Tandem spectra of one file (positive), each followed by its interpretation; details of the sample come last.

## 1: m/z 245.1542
(245.1538,10000) [C16H21O2+ (precursor)] (227.1436,2646) [C16H19O+ loss of H2O] (185.1326,8159) [C14H17+ loss of C2H4O2] (183.1168,2527) [C14H15+ loss of C2H6O2]
(157.1015,3250) [C12H13+ loss of C4H8O2] (145.1012,3430) [C11H13+ loss of C5H8O2] (143.0857,5024) [C11H11+ loss of C5H10O2] (131.0856,4229) [C10H11+ loss of C6H10O2]
(129.0700,3374) [C10H9+ loss of C6H12O2] (117.0698,2778) [C9H9+ loss of C7H12O2] (105.0701,2198) [C8H9+ loss of C8H12O2] (93.0699,3196) [C7H9+ loss of C9H12O2]
(91.0542,2257) [C7H7+ loss of C9H14O2] (79.0545,2069) [C6H7+ loss of C10H14O2]
Annotation?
Composition C16H21O2+; not identified further. (p = 1.00). Retention 3.4 min.

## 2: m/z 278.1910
(278.1919,10000) [C20H24N+ (precursor)] (233.1328,4031) [C18H17+ loss of C2H7N] (218.1090,638) [C17H14+•] (213.9232,167)
(205.1012,515) [C16H13+ loss of C4H11N] (191.0856,1232) [C15H11+ loss of C5H13N] (179.0863,214) [C14H11+ loss of C6H13N] (178.0786,243)
(155.0857,577) [C12H11+ loss of C8H13N] (129.0704,228) [C10H9+ loss of C10H15N] (117.0699,2140) [C9H9+ loss of C11H15N] (105.0700,2448) [C8H9+ loss of C12H15N]
(91.0543,2476) [C7H7+ benzyl/tropylium] (84.0812,583) [C5H10N+ loss of C15H14]
Best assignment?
Neutral formula C20H23N ([M+H]+); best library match Amitriptyline, SMILES CN(C)CCC=C1c2ccccc2CCc2ccccc21. Compound class: Dibenzocycloheptenes. Retention 3.7 min.

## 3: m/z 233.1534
(233.1542,4204) [C15H21O2+ (precursor)] (205.1589,765) [C14H21O+ loss of CO] (187.1487,776) [C14H19+ loss of CH2O2] (173.1329,1002) [C13H17+ loss of C2H4O2]
(151.1120,1196) [C10H15O+ loss of C5H6O] (149.0964,1006) [C10H13O+ loss of C5H8O] (145.1012,972) [C11H13+ loss of C4H8O2] (137.0961,3494) [C9H13O+ loss of C6H8O]
(135.0805,1054) [C9H11O+ loss of C6H10O] (121.1014,940) [C9H13+ loss of C6H8O2] (109.1013,1294) [C8H13+ loss of C7H8O2] (109.0646,2021) [C7H9O+ loss of C8H12O]
(107.0854,1012) [C8H11+ loss of C7H10O2] (95.0493,10000) [C6H7O+ loss of C9H14O]
Annotation?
Composition C15H21O2+; not identified further. (p = 1.00). Retention 4.1 min.

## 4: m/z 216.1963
(216.1957,967) [C12H26NO2+ (precursor)] (198.1852,2274) [C12H24NO+ loss of H2O] (181.1588,4944) [C12H21O+ loss of H2O + NH3] (163.1483,10000) [C12H19+ loss of 2 H2O + NH3]
(125.0961,1632) (121.1013,2573) [C9H13+ loss of C3H13NO2] (111.0805,1737) [C7H11O+ loss of C5H15NO] (107.0856,3557) [C8H11+ loss of C4H15NO2]
(97.1013,3936) [C7H13+ loss of C5H13NO2] (97.0650,1826) [C6H9O+ loss of C6H17NO] (95.0856,2124) [C7H11+ loss of C5H15NO2] (93.0701,1270) [C7H9+ loss of C5H17NO2]
(83.0857,4775) [C6H11+ loss of C6H15NO2] (81.0701,3040) [C6H9+ loss of C6H17NO2]
Annotation?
Composition C12H26NO2+; not identified further. (p = 1.00). Retention 3.4 min.

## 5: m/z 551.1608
(551.1600,10000) [C25H21F2N8O5+ (precursor)] (533.1492,704) [C25H19F2N8O4+ loss of H2O] (523.1668,1160) [C24H21F2N8O4+ loss of CO] (507.1693,1307) [C24H21F2N8O3+ loss of CO2]
(505.1533,4043) [C24H19F2N8O3+ loss of CH2O2] (479.1773,655) [C23H21F2N8O2+ loss of C2O3] (477.1598,5220) [C23H19F2N8O2+ loss of C2H2O3] (413.1272,891)
(411.1144,868) (405.1244,923) (385.1327,1410) (359.1195,638)
(234.0919,583) (121.0281,843) [C7H5O2+]
Which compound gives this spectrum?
Ion C25H21F2N8O5+; neutral C25H20F2N8O5, RDBE 19; structure open. Retention 4.2 min.

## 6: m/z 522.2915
(346.1859,207) (301.1649,565) [C15H25O6+] (219.1228,354) (201.1118,1078) [C10H17O4+]
(187.0962,513) [C9H15O4+] (183.1020,1787) [C10H15O3+] (169.0861,1138) [C9H13O3+] (119.0705,395)
(101.0598,5786) [C5H9O2+] (83.0494,10000) [C5H7O+]
Which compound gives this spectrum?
Ion C24H44NO11+, likely [M+NH4]+ of C24H40O11; structure open. Class: Carboxylic acids and derivatives. (p = 0.99). Retention 4.3 min.

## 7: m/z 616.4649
(594.5530,251) (447.4136,320) (441.7439,271) (291.2168,467) [C15H31O5+]
(233.1748,1351) [C12H25O4+] (230.7927,274) (175.1329,4250) [C9H19O3+] (117.0911,10000) [C6H13O2+]
(115.0752,1260) [C6H11O2+] (108.0461,203) (101.0965,300) (99.0810,466) [C6H11O+]
Which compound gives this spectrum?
PPG (10), CC(O)COC(C)COC(C)COC(C)COC(C)COC(C)COC(C)COC(C)COC(C)COC(C)CO or a close isomer (C30H62O11, [M+NH4]+). Class: Organooxygen compounds. (p = 0.94). Retention 4.1 min.
Possible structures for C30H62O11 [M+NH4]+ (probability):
- PPG (10), CC(O)COC(C)COC(C)COC(C)COC(C)COC(C)COC(C)COC(C)COC(C)COC(C)CO (48%)
- CC(O)COC(C)COC(C)COC(C)COC(C)COCC(C)OCC(C)OCC(C)OCC(C)OCC(C)O (10%)
- none of these (42%)

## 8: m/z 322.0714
(322.0719,1527) [C18H12NO5+ (precursor)] (294.0772,496) [C17H12NO4+ loss of CO] (278.0816,1201) [C17H12NO3+ loss of CO2] (276.0658,5767) [C17H10NO3+ loss of CH2O2]
(260.0716,997) [C17H10NO2+ loss of CH2O3] (250.0864,10000) [C16H12NO2+ loss of C2O3] (249.0787,2649) [C16H11NO2+•] (248.0709,8438) [C16H10NO2+ loss of C2H2O3]
(233.0838,2366) [C16H11NO+•] (232.0762,2539) [C16H10NO+ loss of C2H2O4] (222.0915,3235) [C15H12NO+ loss of C3O4] (220.0765,734) [C15H10NO+ loss of C3H2O4]
(204.0809,932) [C15H10N+ loss of C3H2O5] (172.0394,3347) [C10H6NO2+ loss of C8H6O3]
Annotation?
Ion C18H12NO5+, likely [M+H]+ of C18H11NO5; structure open. (p = 0.92). Retention 3.6 min.

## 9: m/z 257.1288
(257.1286,10000) [C15H17N2O2+ (precursor)] (242.1052,4536) [C14H14N2O2+•] (241.0975,753) [C14H13N2O2+ loss of CH4] (240.1029,623) [C15H14NO2+ loss of NH3]
(239.1176,591) [C15H15N2O+ loss of H2O] (229.1336,6167) [C14H17N2O+ loss of CO] (229.0981,2986) [C13H13N2O2+ loss of C2H4] (228.0891,3374) [C13H12N2O2+•]
(214.1060,532) (212.1072,1936) [C14H14NO+ loss of CH3NO] (201.1386,898) [C13H17N2+ loss of C2O2] (200.0941,835) [C12H12N2O+•]
(197.0837,665) [C13H11NO+•] (184.1122,744) [C13H14N+ loss of C2H3NO2]
Identity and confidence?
Composition C15H17N2O2+; not identified further. (p = 1.00). Retention 3.6 min.

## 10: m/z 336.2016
(259.1441,254) (219.1228,650) [C10H19O5+ loss of C5H11NO2] (201.1122,1193) [C10H17O4+ loss of C5H13NO3] (183.1013,853) [C10H15O3+ loss of C5H15NO4]
(119.0704,846) [C5H11O3+] (101.0598,10000) [C5H9O2+] (83.0493,4629) [C5H7O+]
What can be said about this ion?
Ion C15H30NO7+, likely [M+NH4]+ of C15H26O7; structure open. (p = 0.99). Retention 3.6 min.

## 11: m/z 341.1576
(341.1578,10000) [C15H26NaO7+ (precursor)] (241.1046,5190) [C10H18NaO5+ loss of C5H8O2] (223.0943,3000) [C10H16NaO4+ loss of C5H10O3] (141.0524,774) [C5H10NaO3+]
(123.1073,262) (123.0417,443) [C5H8NaO2+] (114.0070,254)
What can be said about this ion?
Ion C15H26NaO7+, likely [M+Na]+ of C15H26O7; structure open. (p = 0.97). Retention 3.6 min.

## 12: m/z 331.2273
(331.2272,7363) [C21H31O3+ (precursor)] (299.2007,8149) [C20H27O2+ loss of CH4O] (281.1898,4656) [C20H25O+ loss of CH6O2] (215.1432,3823) [C15H19O+ loss of C6H12O2]
(187.1484,5020) (147.0803,4536) [C10H11O+ loss of C11H20O2] (145.1012,5332) [C11H13+ loss of C10H18O3] (131.0857,4412) [C10H11+]
(119.0857,7441) [C9H11+] (109.1013,10000) [C8H13+] (105.0700,4419) [C8H9+] (95.0856,4224) [C7H11+]
(93.0699,6362) [C7H9+] (81.0701,4880) [C6H9+]
Annotation?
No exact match. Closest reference: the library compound, CCCCC=CC=CC1=C(C=CCCCCC(=O)O)CCC1=O ([M+H]+ 317.2111), shifted by +14.0157 (+CH2). So [M+H]+ of C21H30O3. Treat the relationship as a lead only. Retention 4.1 min.

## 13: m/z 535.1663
(535.1652,6445) [C35H23N2O4+ (precursor)] (507.1710,7383) [C34H23N2O3+ loss of CO] (479.1772,2856) [C33H23N2O2+ loss of C2O2] (441.1238,7319) [C29H17N2O3+ loss of C6H6O]
(429.1229,3503) [C28H17N2O3+ loss of C7H6O] (413.1292,10000) [C28H17N2O2+ loss of C7H6O2] (412.1217,906) (411.1155,781)
(401.1295,1059) [C27H17N2O2+ loss of C8H6O2] (395.1170,1145) [C28H15N2O+ loss of C7H8O3] (390.1128,6216) [C26H16NO3+ loss of C9H7NO] (385.1345,2410) [C27H17N2O+ loss of C8H6O3]
(361.1348,1225) [C25H17N2O+ loss of C10H6O3] (274.0858,746) [C18H12NO2+]
Annotation?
Ion C35H23N2O4+, likely [M+H]+ of C35H22N2O4; structure open. (p = 0.94). Retention 4.3 min.
Possible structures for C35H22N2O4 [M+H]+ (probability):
- O=C1C(=Cc2ccc(O)cc2)c2[nH]c3ccccc3c2C1=C1C(=O)C(c2ccc(O)cc2)c2[nH]c3ccccc3c21 (in silico) (14%)
- none of these (86%)

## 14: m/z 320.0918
(320.0918,10000) [C19H14NO4+ (precursor)] (306.0762,5654) [C18H12NO4+ loss of CH2] (292.0970,8901) [C18H14NO3+ loss of CO] (288.0662,1605) [C18H10NO3+ loss of CH4O]
(279.0934,7417) (277.0732,6187) [C17H11NO3+•] (260.0707,9478) [C17H10NO2+ loss of C2H4O2] (249.0785,1385) [C16H11NO2+•]
(232.0764,1097) [C16H10NO+ loss of C3H4O3] (219.0568,980) (194.2479,563) (146.8305,562)
(134.0972,437) (80.9481,611)
Annotation?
Composition C19H14NO4+; not identified further. (p = 1.00). Retention 4.0 min.

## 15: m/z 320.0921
(320.0923,8296) [C19H14NO4+ (precursor)] (306.0762,5405) [C18H12NO4+ loss of CH2] (292.0969,9604) [C18H14NO3+ loss of CO] (288.0664,1978) [C18H10NO3+ loss of CH4O]
(277.1016,787) (277.0736,8843) [C17H11NO3+•] (260.0707,10000) [C17H10NO2+ loss of C2H4O2] (249.0784,1390) [C16H11NO2+•]
(232.0755,713) [C16H10NO+ loss of C3H4O3] (150.0402,563) (114.8452,449)
Best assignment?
Composition C19H14NO4+; not identified further. (p = 1.00). Retention 3.4 min.

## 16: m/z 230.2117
(212.2010,3132) [C13H26NO+ loss of H2O] (195.1745,5093) [C13H23O+ loss of H2O + NH3] (177.1638,10000) [C13H21+ loss of 2 H2O + NH3] (139.1118,1879)
(135.1168,2722) [C10H15+ loss of C3H13NO2] (125.0961,1924) [C8H13O+ loss of C5H15NO] (121.1012,4490) [C9H13+ loss of C4H15NO2] (111.0805,1864) [C7H11O+ loss of C6H17NO]
(107.0856,2201) [C8H11+ loss of C5H17NO2] (97.1013,4995) [C7H13+ loss of C6H15NO2] (97.0649,2031) [C6H9O+ loss of C7H19NO] (95.0856,4448) [C7H11+ loss of C6H17NO2]
(83.0857,3687) [C6H11+ loss of C7H17NO2] (81.0701,2686) [C6H9+ loss of C7H19NO2]
What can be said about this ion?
Composition C13H28NO2+; not identified further. Class: Fatty Acyls. (p = 0.99). Retention 3.7 min.

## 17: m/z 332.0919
(332.0919,4587) [C20H14NO4+ (precursor)] (304.0970,1243) [C19H14NO3+ loss of CO] (290.0815,10000) [C18H12NO3+ loss of C2H2O] (273.0782,491)
(272.0706,506) [C18H10NO2+ loss of C2H4O2] (262.0861,550) [C17H12NO2+ loss of C3H2O2] (168.0442,297) (149.0598,2502)
(105.0335,207)
Identity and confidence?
Best ion formula, uncertain: C20H14NO4+. (p = 0.78). Retention 4.2 min.

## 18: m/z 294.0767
(294.0753,925) [C17H12NO4+ (precursor)] (276.0659,10000) [C17H10NO3+ loss of H2O] (250.0858,1461) [C16H12NO2+ loss of CO2] (248.0709,9058) [C16H10NO2+ loss of CH2O2]
(222.0914,226) (220.0755,1003) [C15H10NO+ loss of C2H2O3]
Which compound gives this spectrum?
Ion C17H12NO4+, likely [M+H]+ of C17H11NO4; structure open. (p = 0.95). Retention 3.8 min.
Possible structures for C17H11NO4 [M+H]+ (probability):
- 2-[(3,4-dioxonaphthalen-1-yl)amino]benzoic acid, O=C1C=C(Nc2ccccc2C(=O)O)c2ccccc2C1=O (6%)
- 3-phenylquinoline-2,4-dicarboxylic acid, O=C(O)c1nc2ccccc2c(C(=O)O)c1-c1ccccc1 (4%)
- 1-hydroxy-4-oxo-3-phenyliminonaphthalene-2-carboxylic acid, O=C(O)C1=C(O)c2ccccc2C(=O)C1=Nc1ccccc1 (4%)
- 2-[(1,4-dioxonaphthalen-2-yl)amino]benzoic acid, O=C(O)c1ccccc1NC1=CC(=O)c2ccccc2C1=O (3%)
- none of these (83%)

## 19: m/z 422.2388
(305.1599,531) [C14H25O7+ loss of C5H11NO2] (287.1494,673) [C14H23O6+ loss of C5H13NO3] (219.1241,402) (205.1076,466) [C9H17O5+]
(201.1121,1094) [C10H17O4+] (187.0966,1378) [C9H15O4+] (183.1022,834) [C10H15O3+] (169.0859,2429) [C9H13O3+]
(119.0707,738) [C5H11O3+] (105.0548,455) [C4H9O3+] (101.0599,8940) [C5H9O2+] (87.0442,1810) [C4H7O2+]
(83.0494,10000) [C5H7O+]
Best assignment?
Ion C19H36NO9+, likely [M+NH4]+ of C19H32O9; structure open. (p = 0.98). Retention 3.9 min.

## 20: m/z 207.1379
(207.1378,7749) [C13H19O2+ (precursor)] (189.1275,5425) [C13H17O+ loss of H2O] (171.1169,3633) [C13H15+ loss of 2 H2O] (165.1277,3433) [C11H17O+ loss of C2H2O]
(151.0757,2186) [C9H11O2+ loss of C4H8] (149.0962,3962) [C10H13O+ loss of C3H6O] (147.1168,5615) [C11H15+ loss of C2H4O2] (123.0805,3254) [C8H11O+ loss of C5H8O]
(121.1011,2009) [C9H13+ loss of C4H6O2] (119.0856,2052) [C9H11+ loss of C4H8O2] (111.0805,8433) [C7H11O+ loss of C6H8O] (109.0649,10000) [C7H9O+ loss of C6H10O]
(97.0650,2878) [C6H9O+ loss of C7H10O] (85.0650,1996) [C5H9O+ loss of C8H10O]
Annotation?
Composition C13H19O2+; not identified further. (p = 1.00). Retention 3.7 min.

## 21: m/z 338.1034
(338.1074,530) (320.0919,1414) [C19H14NO4+ loss of H2O] (306.0763,10000) [C18H12NO4+ loss of CH4O] (292.0976,887) [C18H14NO3+ loss of CH2O2]
(288.0653,1164) [C18H10NO3+ loss of CH6O2] (278.0813,4104) [C17H12NO3+ loss of C2H4O2] (278.0508,213) (277.0735,619)
(262.0871,955) [C17H12NO2+ loss of C2H4O3] (260.0708,2888) [C17H10NO2+ loss of C2H6O3] (250.0861,629) [C16H12NO2+ loss of C3H4O3] (232.9285,244)
(222.0917,1869) [C15H12NO+ loss of C4H4O4]
Identity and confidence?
Ion C19H16NO5+, likely [M+H]+ of C19H15NO5; structure open. (p = 0.87). Retention 3.5 min.
Possible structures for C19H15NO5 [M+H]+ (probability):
- COC(=O)C(=Cc1ccc(O)cc1)c1[nH]c2ccccc2c1C(=O)O (10%)
- none of these (90%)

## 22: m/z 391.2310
(301.1616,293) [C11H21N6O4+ loss of C4H10O2] (283.1514,2328) (253.1409,419) (207.0990,6162) [C8H11N6O+ loss of C7H20O5]
(177.0884,10000) [C7H9N6+] (149.0234,1344)
What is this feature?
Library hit: Hexa(methoxymethyl)melamine; C15H30N6O6; [M+H]+; COCN(COC)c1nc(N(COC)COC)nc(N(COC)COC)n1. Class: Organic nitrogen compounds > Organonitrogen compounds. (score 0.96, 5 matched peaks). Retention 3.5 min.

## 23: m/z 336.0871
(336.0868,2041) [C19H14NO5+ (precursor)] (291.0846,3523) (290.0817,604) [C18H12NO3+ loss of CH2O2] (276.0658,7627) [C17H10NO3+ loss of C2H4O2]
(249.0799,525) (248.0709,10000) [C16H10NO2+ loss of C3H4O3] (220.0756,676) [C15H10NO+ loss of C4H4O4] (212.0347,650)
(202.0499,6172) [C11H8NO3+ loss of C8H6O2] (184.0395,6450) [C11H6NO2+ loss of C8H8O3] (174.0552,2057) [C10H8NO2+ loss of C9H6O3] (162.0550,473) [C9H8NO2+ loss of C10H6O3]
(156.0444,3210) [C10H6NO+ loss of C9H8O4] (137.0599,511)
Best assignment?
Composition C19H14NO5+; not identified further. (p = 0.99). Retention 4.0 min.

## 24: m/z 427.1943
(427.1942,10000) [C19H32NaO9+ (precursor)] (351.2738,270) (341.1565,624) [C15H26NaO7+ loss of C4H6O2] (327.1416,1796) [C14H24NaO7+ loss of C5H8O2]
(309.1314,1904) [C14H22NaO6+ loss of C5H10O3] (250.9391,426) (241.1054,1998) [C10H18NaO5+ loss of C9H14O4] (232.9280,706)
(227.0894,1140) [C9H16NaO5+] (223.0938,788) [C10H16NaO4+] (209.1336,279) [C16H17+] (209.0781,1731) [C9H14NaO4+]
(188.1619,296) (169.1058,314)
Which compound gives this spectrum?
Ion C19H32NaO9+, likely [M+Na]+ of C19H32O9; structure open. (p = 0.97). Retention 3.9 min.

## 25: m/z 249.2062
(249.2061,480) [C13H29O4+ (precursor)] (234.1466,301) (173.1538,6636) [C10H21O2+ loss of C3H8O2] (143.9969,555)
(117.0912,6460) [C6H13O2+ loss of C7H16O2] (115.1119,10000) [C7H15O+ loss of C6H14O3] (110.0377,288) (101.0959,327)
(100.0757,391) (97.1014,979) [C7H13+ loss of C6H16O4] (93.0829,273)
Identity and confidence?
Ion C13H29O4+, likely [M+H]+ of C13H28O4; structure open. Class: Organooxygen compounds. (p = 0.99). Retention 3.8 min.
Possible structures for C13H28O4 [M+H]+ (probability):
- Tri(propylene glycol) butyl ether, CCCCOCC(C)OCC(C)OCC(C)O (30%)
- 2-[2-(2-butoxypropoxy)propoxy]propan-1-ol, CCCCOC(C)COC(C)COC(C)CO (8%)
- 1-[1-(2-butoxypropoxy)propan-2-yloxy]propan-2-ol, CCCCOC(C)COCC(C)OCC(C)O (4%)
- none of these (58%)

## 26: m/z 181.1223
(181.1225,10000) [C11H17O2+ (precursor)] (163.1119,1586) [C11H15O+ loss of H2O] (153.1277,132) [C10H17O+ loss of CO] (145.1013,510) [C11H13+ loss of 2 H2O]
(139.0755,379) [C8H11O2+ loss of C3H6] (135.1169,2115) [C10H15+ loss of CH2O2] (125.0599,174) [C7H9O2+ loss of C4H8] (123.0805,285) [C8H11O+ loss of C3H6O]
(121.1013,567) [C9H13+ loss of C2H4O2] (119.0855,129) [C9H11+ loss of C2H6O2] (107.0856,986) [C8H11+ loss of C3H6O2] (95.0856,516) [C7H11+ loss of C4H6O2]
(93.0700,373) [C7H9+ loss of C4H8O2] (81.0701,190) [C6H9+ loss of C5H8O2]
Which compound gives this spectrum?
Neutral formula C11H16O2 ([M+H]+); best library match Dihydroactinidiolide, SMILES C1CCC(C)(C)C2=CC(=O)OC12C. (Benzofurans). Retention 3.8 min.

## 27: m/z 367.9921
(367.9922,10000) [C18H11BrNO3+ (precursor)] (349.9786,385) (339.9975,483) [C17H11BrNO2+ loss of CO] (312.0000,133)
(289.0734,490) [C18H11NO3+•] (288.0648,427) (261.0788,1632) [C17H11NO2+•] (260.0706,338) [C17H10NO2+ loss of CHBrO]
(233.0838,1057) [C16H11NO+•] (232.0752,106) [C16H10NO+ loss of C2HBrO2] (220.0771,105) (198.9390,225) [C7H4BrO2+ loss of C11H7NO]
(168.0446,934) [C11H6NO+ loss of C7H5BrO2] (144.0446,157) [C9H6NO+]
What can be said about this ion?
Ion C18H11BrNO3+, likely [M+H]+ of C18H10BrNO3; structure open. (p = 1.00). Retention 4.1 min.
Possible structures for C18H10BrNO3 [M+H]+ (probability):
- 3-[(6-bromo-4-oxochromen-3-yl)methylidene]-1H-indol-2-one, O=C1Nc2ccccc2C1=Cc1coc2ccc(Br)cc2c1=O (18%)
- 5-bromo-2-(3-hydroxyquinolin-2-yl)indene-1,3-dione, O=C1c2ccc(Br)cc2C(=O)C1c1nc2ccccc2cc1O (12%)
- C.I. Disperse Yellow 64, O=C1c2ccccc2C(=O)C1c1nc2ccccc2c(Br)c1O (3%)
- none of these (67%)

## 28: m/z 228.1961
(193.1591,2983) [C13H21O+ loss of H2O + NH3] (175.1484,6978) [C13H19+ loss of 2 H2O + NH3] (163.9402,1322) (151.1484,1133) [C11H19+ loss of C2H7NO2]
(147.1170,1166) [C11H15+ loss of C2H11NO2] (137.0966,1024) (133.1012,1971) [C10H13+ loss of C3H13NO2] (119.0856,1597) [C9H11+ loss of C4H15NO2]
(109.1014,6240) [C8H13+ loss of C5H13NO2] (97.1013,2556) [C7H13+ loss of C6H13NO2] (95.0857,10000) [C7H11+ loss of C6H15NO2] (93.0700,1234) [C7H9+ loss of C6H17NO2]
(83.0857,3301) [C6H11+ loss of C7H15NO2] (81.0702,3948) [C6H9+ loss of C7H17NO2]
Identity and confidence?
Composition C13H26NO2+; not identified further. Class: Fatty Acyls. (p = 1.00). Retention 3.9 min.

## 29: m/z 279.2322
(279.2320,10000) [C18H31O2+ (precursor)] (261.2217,1670) [C18H29O+ loss of H2O] (219.0572,1763) (135.1167,1960) [C10H15+ loss of C8H16O2]
(133.1012,2272) [C10H13+ loss of C8H18O2] (123.1168,2040) [C9H15+ loss of C9H16O2] (121.1015,2144) [C9H13+ loss of C9H18O2] (113.0960,3882) [C7H13O+ loss of C11H18O]
(109.1013,4043) [C8H13+ loss of C10H18O2] (95.0856,5527) [C7H11+ loss of C11H20O2] (93.0699,2246) [C7H9+ loss of C11H22O2] (85.1012,2693) [C6H13+ loss of C12H18O2]
(81.0702,7051) [C6H9+ loss of C12H22O2] (80.9480,1936)
Annotation?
Composition C18H31O2+; not identified further. (p = 1.00). Retention 4.1 min.

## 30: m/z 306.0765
(306.0762,10000) [C18H12NO4+ (precursor)] (288.0659,1150) [C18H10NO3+ loss of H2O] (278.0811,3474) [C17H12NO3+ loss of CO] (278.0509,210)
(260.0708,3071) [C17H10NO2+ loss of CH2O2] (250.0861,1129) [C16H12NO2+ loss of C2O2] (233.0594,179) [C16H9O2+ loss of C2H3NO2] (232.0756,535) [C16H10NO+ loss of C2H2O3]
(222.0916,2776) [C15H12NO+ loss of C3O3] (184.0394,360) [C11H6NO2+ loss of C7H6O2] (121.0280,186) [C7H5O2+ loss of C11H7NO2] (107.1334,143)
Best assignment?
Composition C18H12NO4+; not identified further. (p = 1.00). Retention 3.5 min.

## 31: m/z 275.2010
(257.1900,2227) [C18H25O+ loss of H2O] (199.1483,2932) [C15H19+ loss of C3H8O2] (173.1328,10000) [C13H17+ loss of C5H10O2] (171.1172,1970) [C13H15+ loss of C5H12O2]
(159.1171,4797) [C12H15+ loss of C6H12O2] (157.1014,3882) [C12H13+ loss of C6H14O2] (145.1014,3167) [C11H13+ loss of C7H14O2] (135.0804,4133) [C9H11O+ loss of C9H16O]
(133.1013,2864) [C10H13+ loss of C8H14O2] (131.0857,3188) [C10H11+ loss of C8H16O2] (121.1012,3269) [C9H13+ loss of C9H14O2] (119.0856,2979) [C9H11+ loss of C9H16O2]
(111.0803,2245) [C7H11O+ loss of C11H16O] (107.0856,2598) [C8H11+ loss of C10H16O2]
Identity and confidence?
Composition C18H27O2+; not identified further. Class: Prenol lipids. (p = 1.00). Retention 4.3 min.

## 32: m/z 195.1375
(195.1373,10000) [C12H19O2+ (precursor)] (177.1640,716) (167.1430,1573) [C11H19O+ loss of CO] (149.1325,1633) [C11H17+ loss of CH2O2]
(139.0752,759) [C8H11O2+ loss of C4H8] (136.0475,2744) (135.0443,1470) (125.0963,886) [C8H13O+ loss of C4H6O]
(121.1014,1127) [C9H13+ loss of C3H6O2] (112.0759,645) (111.0806,1111) [C7H11O+ loss of C5H8O] (109.1012,3267) [C8H13+ loss of C4H6O2]
(95.0857,2003) [C7H11+ loss of C5H8O2] (89.0599,934)
What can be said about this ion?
Composition C12H19O2+; not identified further. (p = 1.00). Retention 4.0 min.

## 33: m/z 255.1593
(255.1590,1057) [C14H23O4+ (precursor)] (195.1382,10000) [C12H19O2+ loss of C2H4O2] (193.1590,350) (191.1430,359)
(175.1486,260) (167.1433,674) [C11H19O+ loss of C3H4O3] (151.1483,1085) [C11H19+ loss of C3H4O4] (149.1327,1086) [C11H17+ loss of C3H6O4]
(139.0755,1111) [C8H11O2+ loss of C6H12O2] (137.0962,565) [C9H13O+ loss of C5H10O3] (135.0805,308) (125.0962,430) [C8H13O+ loss of C6H10O3]
(109.1013,1499) [C8H13+ loss of C6H10O4] (95.0856,391)
What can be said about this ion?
Composition C14H23O4+; not identified further. (p = 0.99). Retention 4.0 min.

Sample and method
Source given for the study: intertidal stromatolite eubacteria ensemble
Instrument: Q Exactive
Preparation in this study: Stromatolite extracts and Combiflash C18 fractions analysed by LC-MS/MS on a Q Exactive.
Setting: intertidal pool
Project: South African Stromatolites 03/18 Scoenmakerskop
